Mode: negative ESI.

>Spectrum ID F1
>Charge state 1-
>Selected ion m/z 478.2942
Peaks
60.9881 (9)
78.9580 (8)
182.9160 (4)
196.0383 (8) = C5H11NO5P-
248.8700 (4)
281.2489 (100) = C18H33O2-
291.3116 (4)
296.7193 (4)
348.2768 (4)
386.2899 (4)
449.8865 (4)
Result: Fragments are those of a lysophosphatidylethanolamine. Mass fits LPE 18:1, C23H46NO7P, as [M-H]-. Observed at 3.5 min.

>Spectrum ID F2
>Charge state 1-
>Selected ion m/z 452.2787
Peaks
78.9579 (5)
196.0373 (10)
213.0144 (3)
255.2329 (100) = C16H31O2-
452.2800 (5) = C21H43NO7P- precursor
Result: Level 3: LPE 16:0 | C21H44NO7P | [M-H]-. Observed at 3.7 min.

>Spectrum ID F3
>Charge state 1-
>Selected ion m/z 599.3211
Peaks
60.0251 (12)
60.9593 (16)
78.9581 (13)
152.9947 (41)
214.8948 (100)
214.9203 (25)
237.7987 (11)
241.0111 (22)
263.1765 (12)
283.2647 (75) = C18H35O2-
528.4781 (11)
Result: Fragments are those of a lysophosphatidylinositol. Mass fits LPI 18:0, C27H53O12P, as [M-H]-. Observed at 3.7 min.

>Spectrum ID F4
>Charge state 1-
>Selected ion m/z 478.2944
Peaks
78.9580 (6)
125.8721 (17)
126.8802 (10)
140.0110 (4)
141.8672 (4)
157.8633 (7)
168.8913 (4)
196.0374 (9)
214.0485 (4)
281.2488 (100) = C18H33O2-
405.1063 (38)
478.2936 (5) = C23H45NO7P- precursor
Result: LPE 18:1, C23H46NO7P, [M-H]-; lysophosphatidylethanolamine by its class-specific fragments. Observed at 3.9 min.

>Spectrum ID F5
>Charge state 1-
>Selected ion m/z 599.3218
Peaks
78.9578 (18)
139.8895 (7)
152.9952 (69)
180.8147 (7)
223.0038 (8)
241.0116 (35)
278.0504 (7)
283.2648 (100) = C18H35O2-
302.1953 (8)
315.0500 (21) = C9H16O10P-
401.0581 (8)
540.2307 (9)
552.0959 (8)
599.3215 (37) = C27H52O12P- precursor
Result: [M-H]- of LPI 18:0, C27H53O12P (rule-based lipid annotation). Observed at 4.1 min.

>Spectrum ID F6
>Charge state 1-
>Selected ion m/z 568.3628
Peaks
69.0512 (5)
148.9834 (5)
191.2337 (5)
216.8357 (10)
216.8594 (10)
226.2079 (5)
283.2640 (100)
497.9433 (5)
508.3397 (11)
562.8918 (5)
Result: Level 3: LPC 18:0 | C26H54NO7P | [M+HCOO]-. Observed at 4.4 min.

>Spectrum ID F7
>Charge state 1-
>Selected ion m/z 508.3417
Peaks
78.9580 (7)
224.0695 (10) = C7H15NO5P-
283.2647 (100) = C18H35O2-
508.3421 (5) = C25H51NO7P- precursor
Result: Likely formula C25H52NO7P ([M-H]-, ion C25H51NO7P-). Class: Glycerophospholipids. Estimated probability 0.99. Observed at 4.8 min.
Structure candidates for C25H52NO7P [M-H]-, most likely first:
- 0.47 CCCCCCCCCCCCCCCCCC(=O)OCC(O)COP(=O)(O)OCCN(C)C
- 0.53 none of these

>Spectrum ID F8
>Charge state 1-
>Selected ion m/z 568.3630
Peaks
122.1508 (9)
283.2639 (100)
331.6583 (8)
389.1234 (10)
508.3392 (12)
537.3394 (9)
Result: Level 3: LPC 18:0 | C26H54NO7P | [M+HCOO]-. Observed at 5.0 min.

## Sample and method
Source: Mus musculus
Mass spectrometer: Thermo Q Exactive HF-X Orbitrap
Study design: Mice carrying the p53 K316P mutation, which shifts p53 toward the cytoplasm, show higher liver lipid levels. Liver lipidomics compared four wild type and four K316P mutant mice to probe the mechanism.
Genotype: wild type
Material: liver
Strain: C57BL/6J
Extract: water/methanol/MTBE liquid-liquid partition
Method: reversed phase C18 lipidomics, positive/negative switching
Title: p53 K316P mutation results in increased liver triglyceride levels and increased rates of de novo lipogenesis.
Accession: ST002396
